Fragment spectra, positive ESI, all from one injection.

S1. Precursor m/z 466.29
83.086=7.4 C6H11+
95.086=8.5 C7H11+
155.010=23.3 C3H8O5P+
168.078=32.6 C5H15NO3P+
184.074=6.7 C5H15NO4P+
294.279=16.5 C19H36NO+
294.315=34.2 C20H40N+
311.260=14.3 C19H35O3+
312.326=18.4 C20H42NO+
313.274=48.0 C19H37O3+
325.273=100.0
326.276=21.7
327.289=62.2
385.291=16.9
386.296=4.1
448.320=18.5
Call: The ion is best explained as C22H45NO7P+. Observed at 16.3 min.

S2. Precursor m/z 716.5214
67.055=5.2 C5H7+
69.071=6.9 C5H9+
81.071=14.6 C6H9+
83.086=6.9 C6H11+
95.086=12.1 C7H11+
97.101=7.6 C7H13+
109.101=6.7 C8H13+
121.101=7.5 C9H13+
123.117=6.0 C9H15+
135.117=5.5 C10H15+
149.132=4.9 C11H17+
237.220=11.2
265.252=9.8
575.503=100.0 C37H67O4+
576.507=38.7
Call: phosphatidylethanolamine; PE 34:2; C39H74NO8P; [M+H]+. Observed at 16.0 min.

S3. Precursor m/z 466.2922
58.066=6.2 C3H8N+
62.061=15.0 C2H8NO+
83.086=4.0 C6H11+
155.010=13.7 C3H8O5P+
168.078=13.4 C5H15NO3P+
294.279=9.0 C19H36NO+
294.315=21.5
295.318=5.3
311.257=4.7
312.325=12.0
313.273=11.8
325.273=100.0
326.276=24.9
448.320=4.6
Call: lysophosphatidylethanolamine; LPE 17:1; C22H44NO7P; [M+H]+. Double-bond position and branching are not determined. Observed at 15.9 min.

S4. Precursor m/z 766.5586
81.070=5.5 C6H9+
83.086=6.0 C6H11+
95.086=10.7 C7H11+
97.102=5.5 C7H13+
109.102=7.9 C8H13+
239.237=7.0 C16H31O+
265.252=8.5 C18H33O+
313.273=5.0
576.507=5.3
577.518=100.0
578.522=41.7
Call: Fragments are those of a phosphatidylglycerol (or its isomer BMP). Mass fits PG 34:1, C40H77O10P, as [M+NH4]+. Only the total of carbons and double bonds is known. Observed at 15.6 min.

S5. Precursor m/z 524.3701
86.097=5.1 C5H12N+
104.107=84.0 C5H14NO+
105.111=5.6
181.995=16.7
184.073=100.0 C5H15NO4P+
185.077=7.8
270.242=4.2
449.203=12.9
450.205=4.4
Call: Level 3: LPC 18:0 | C26H54NO7P | [M+H]+. The spectrum gives chain length, not branching or attachment site. Observed at 15.8 min.

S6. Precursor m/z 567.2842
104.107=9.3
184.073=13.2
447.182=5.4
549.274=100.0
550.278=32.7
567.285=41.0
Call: No annotation. Observed at 14.7 min.

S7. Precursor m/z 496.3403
72.081=5.4 C4H10N+
86.097=5.3 C5H12N+
104.107=48.9 C5H14NO+
184.073=100.0 C5H15NO4P+
185.077=6.0
299.258=29.7
300.260=5.9
478.328=6.0
496.339=9.0 C24H51NO7P+ (precursor)
Call: Fragments are those of a lysophosphatidylcholine. Mass fits LPC 16:0, C24H50NO7P, as [M+H]+. Observed at 16.2 min.

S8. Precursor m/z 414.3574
60.082=13.7 C3H10N+
85.029=90.9 C4H5O2+
98.985=5.9
115.087=5.1
119.086=37.0 C9H11+
160.097=5.0 C7H14NO3+
355.284=15.8 C21H39O4+
396.347=8.8
414.357=100.0 C24H48NO4+ (precursor)
Call: Fragments are those of a acylcarnitine. Mass fits CAR 17:0, C24H47NO4, as [M+H]+. Observed at 15.1 min.

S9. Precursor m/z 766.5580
81.070=7.3 C6H9+
83.086=6.6 C6H11+
95.086=10.7 C7H11+
97.102=4.4 C7H13+
109.101=6.8 C8H13+
239.236=5.8
265.253=8.0 C18H33O+
576.510=5.1
577.518=100.0
578.521=41.0
Call: PG 34:1, C40H77O10P, [M+NH4]+; phosphatidylglycerol (or its isomer BMP) by its class-specific fragments. Sum composition; the individual chains are not resolved. Observed at 16.4 min.

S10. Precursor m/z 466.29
155.010=14.9 C3H8O5P+
168.078=19.2 C5H15NO3P+
294.280=9.2 C19H36NO+
294.316=17.5 C20H40N+
295.320=4.4
311.258=8.1 C19H35O3+
312.326=14.9
313.273=20.8
325.273=100.0
326.277=30.2
385.292=6.2
448.322=11.5
449.321=4.0
Call: lysophosphatidylethanolamine; LPE 17:1; C22H44NO7P; [M+H]+. Double-bond position and branching are not determined. Observed at 16.1 min.

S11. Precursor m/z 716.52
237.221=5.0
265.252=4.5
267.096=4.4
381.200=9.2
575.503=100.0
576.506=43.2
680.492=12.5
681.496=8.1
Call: Level 3: PE 34:2 | C39H74NO8P | [M+H]+. Sum composition; the individual chains are not resolved. Observed at 15.4 min.

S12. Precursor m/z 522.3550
86.097=5.5 C5H12N+
104.107=71.7 C5H14NO+
184.073=100.0 C5H15NO4P+
504.344=5.8
Call: LPC 18:1, C26H52NO7P, [M+H]+; lysophosphatidylcholine by its class-specific fragments. Observed at 14.8 min.

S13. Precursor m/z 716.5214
67.055=5.8 C5H7+
69.071=8.9 C5H9+
81.070=11.9 C6H9+
83.086=8.2 C6H11+
89.060=7.2
95.086=15.1 C7H11+
97.102=7.8 C7H13+
109.102=9.4 C8H13+
121.102=7.3 C9H13+
123.117=5.2 C9H15+
135.117=6.3 C10H15+
149.133=5.0 C11H17+
237.221=11.7
265.251=9.1
575.503=100.0 C37H67O4+
576.505=45.1
Call: [M+H]+ of PE 34:2, C39H74NO8P (rule-based lipid annotation). Observed at 14.8 min.

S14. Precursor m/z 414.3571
60.082=12.6 C3H10N+
85.029=100.0 C4H5O2+
119.086=5.3 C9H11+
355.284=14.6
414.357=83.3 C24H48NO4+ (precursor)
Call: acylcarnitine; CAR 17:0; C24H47NO4; [M+H]+. The spectrum gives chain length, not branching or attachment site. Observed at 15.5 min.

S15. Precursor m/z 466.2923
62.061=15.0 C2H8NO+
155.010=5.9 C3H8O5P+
251.236=4.0
294.280=6.8 C19H36NO+
325.273=100.0
326.277=25.5
Call: [M+H]+ of LPE 17:1, C22H44NO7P (rule-based lipid annotation). The chain is known only by its carbons and double bonds. Observed at 15.5 min.

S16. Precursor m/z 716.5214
59.050=4.1 C3H7O+
67.055=5.0 C5H7+
69.071=4.1 C5H9+
81.070=8.6 C6H9+
83.086=8.2 C6H11+
89.060=5.9
95.086=13.2 C7H11+
97.102=7.1 C7H13+
109.102=7.7 C8H13+
121.101=8.0 C9H13+
123.117=4.8 C9H15+
135.117=6.7 C10H15+
237.221=9.9
265.251=10.0
575.503=100.0
576.506=42.5
Call: phosphatidylethanolamine; PE 34:2; C39H74NO8P; [M+H]+. Sum composition; the individual chains are not resolved. Observed at 15.0 min.

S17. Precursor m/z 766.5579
81.070=6.4 C6H9+
83.086=6.2 C6H11+
95.086=12.9 C7H11+
97.101=6.0 C7H13+
109.101=7.0 C8H13+
239.237=6.5
265.252=8.3
313.274=4.9 C19H37O3+
576.507=5.5
577.518=100.0
578.521=45.7
Call: PG 34:1, C40H77O10P, [M+NH4]+; phosphatidylglycerol (or its isomer BMP) by its class-specific fragments. Only the total of carbons and double bonds is known. Observed at 15.2 min.

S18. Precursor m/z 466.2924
62.061=14.0 C2H8NO+
155.010=7.8 C3H8O5P+
168.078=4.8 C5H15NO3P+
294.280=6.0 C19H36NO+
294.316=8.7 C20H40N+
312.325=6.2
313.273=5.0
325.273=100.0
326.276=21.6
Call: Fragments are those of a lysophosphatidylethanolamine. Mass fits LPE 17:1, C22H44NO7P, as [M+H]+. Double-bond position and branching are not determined. Observed at 15.7 min.

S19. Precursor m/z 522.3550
86.097=5.8 C5H12N+
104.107=72.9 C5H14NO+
168.079=5.5 C5H15NO3P+
184.073=100.0 C5H15NO4P+
185.076=4.6
236.148=6.1
419.252=4.7
504.342=7.5
522.356=10.3 C26H53NO7P+ (precursor)
Call: lysophosphatidylcholine; LPC 18:1; C26H52NO7P; [M+H]+. Observed at 15.2 min.

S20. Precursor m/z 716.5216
59.050=5.6 C3H7O+
67.055=4.7 C5H7+
69.071=4.9 C5H9+
81.070=11.3 C6H9+
83.086=8.4 C6H11+
95.086=13.4 C7H11+
97.102=9.8 C7H13+
109.101=9.6 C8H13+
121.101=9.0 C9H13+
123.117=4.8 C9H15+
135.117=7.6 C10H15+
237.221=9.2 C16H29O+
265.252=8.8
280.263=4.5 C18H34NO+
575.502=100.0
576.506=37.9
Call: Fragments are those of a phosphatidylethanolamine. Mass fits PE 34:2, C39H74NO8P, as [M+H]+. Observed at 15.6 min.

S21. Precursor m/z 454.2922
58.066=5.9 C3H8N+
62.061=11.3 C2H8NO+
155.010=5.8 C3H8O5P+
282.278=5.9
299.257=4.3
313.273=100.0
314.276=22.1
Call: Lipid: LPE 16:0 (C21H44NO7P, [M+H]+). Observed at 15.6 min.

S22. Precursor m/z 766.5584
69.034=4.7 C4H5O+
81.070=5.9 C6H9+
83.086=7.1 C6H11+
95.086=11.0 C7H11+
97.102=4.0 C7H13+
109.102=6.3 C8H13+
239.237=6.8 C16H31O+
265.252=6.2
313.273=5.3 C19H37O3+
576.508=4.2
577.518=100.0
578.521=39.4
Call: Fragments are those of a phosphatidylglycerol (or its isomer BMP). Mass fits PG 34:1, C40H77O10P, as [M+NH4]+. Only the total of carbons and double bonds is known. Observed at 15.0 min.

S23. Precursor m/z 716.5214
59.050=4.2 C3H7O+
67.055=6.7 C5H7+
69.071=5.9 C5H9+
81.070=10.6 C6H9+
83.086=9.3 C6H11+
95.086=12.2 C7H11+
97.101=10.8 C7H13+
104.107=4.6
109.101=6.9 C8H13+
111.117=4.9 C8H15+
121.102=8.5 C9H13+
123.117=4.6 C9H15+
135.117=10.9 C10H15+
237.220=8.4
265.252=9.2
328.115=4.1 C11H23NO8P+
575.503=100.0
576.506=44.1
Call: Lipid: PE 34:2 (C39H74NO8P, [M+H]+). Only the total of carbons and double bonds is known. Observed at 15.2 min.

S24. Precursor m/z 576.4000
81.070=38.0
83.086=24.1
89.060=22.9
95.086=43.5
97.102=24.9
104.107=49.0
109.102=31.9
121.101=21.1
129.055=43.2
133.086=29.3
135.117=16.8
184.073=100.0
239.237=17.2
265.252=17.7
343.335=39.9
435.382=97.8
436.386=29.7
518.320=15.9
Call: Unknown. Observed at 16.0 min.

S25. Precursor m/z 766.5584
81.071=6.0 C6H9+
83.086=4.7 C6H11+
95.086=11.0 C7H11+
109.101=5.9 C8H13+
239.236=5.7
265.252=6.7 C18H33O+
313.275=4.5 C19H37O3+
419.254=4.3
576.508=4.9
577.518=100.0
578.522=40.2
Call: Lipid: PG 34:1 (C40H77O10P, [M+NH4]+). Only the total of carbons and double bonds is known. Observed at 16.2 min.

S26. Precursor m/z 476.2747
89.060=4.6 C4H9O2+
104.107=50.4 C5H14NO+
105.110=5.6
119.086=4.8 C9H11+
120.966=12.6
140.068=5.9
166.062=43.6 C5H13NO3P+
184.073=58.2 C5H15NO4P+
307.109=5.0
313.272=18.6
363.171=16.1
401.208=4.1
415.220=23.4
419.213=19.1
433.232=100.0
434.234=29.7
476.276=4.6 C23H43NO7P+ (precursor)
Call: Level 3: LPC 15:3 | C23H42NO7P | [M+H]+. Double-bond position and branching are not determined. Observed at 15.8 min.

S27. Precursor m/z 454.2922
62.061=13.3 C2H8NO+
155.010=6.9 C3H8O5P+
282.278=5.4
313.273=100.0
314.276=24.6
Call: lysophosphatidylethanolamine; LPE 16:0; C21H44NO7P; [M+H]+. Observed at 15.5 min.

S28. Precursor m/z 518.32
72.081=8.6
86.097=13.1 C5H12N+
104.107=59.9 C5H14NO+
146.982=39.5 C2H5NaO4P+
195.003=5.6
313.273=18.1
459.247=100.0
460.250=25.8
518.320=31.4 C24H50NNaO7P+ (precursor)
Call: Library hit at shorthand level: LPC 16:0 | C24H50NO7P | [M+Na]+. Observed at 15.9 min.

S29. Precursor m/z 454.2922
58.066=22.1 C3H8N+
62.061=8.3 C2H8NO+
155.010=4.1 C3H8O5P+
282.279=4.1
299.257=14.9
313.273=100.0
314.276=23.4
Call: [M+H]+ of LPE 16:0, C21H44NO7P (rule-based lipid annotation). Observed at 15.3 min.

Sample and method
Source: Theonella swinhoei
MS platform: Q Exactive
Preparation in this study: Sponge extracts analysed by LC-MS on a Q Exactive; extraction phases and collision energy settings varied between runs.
Project: Theonella swinhoei (white chemotype)
MassIVE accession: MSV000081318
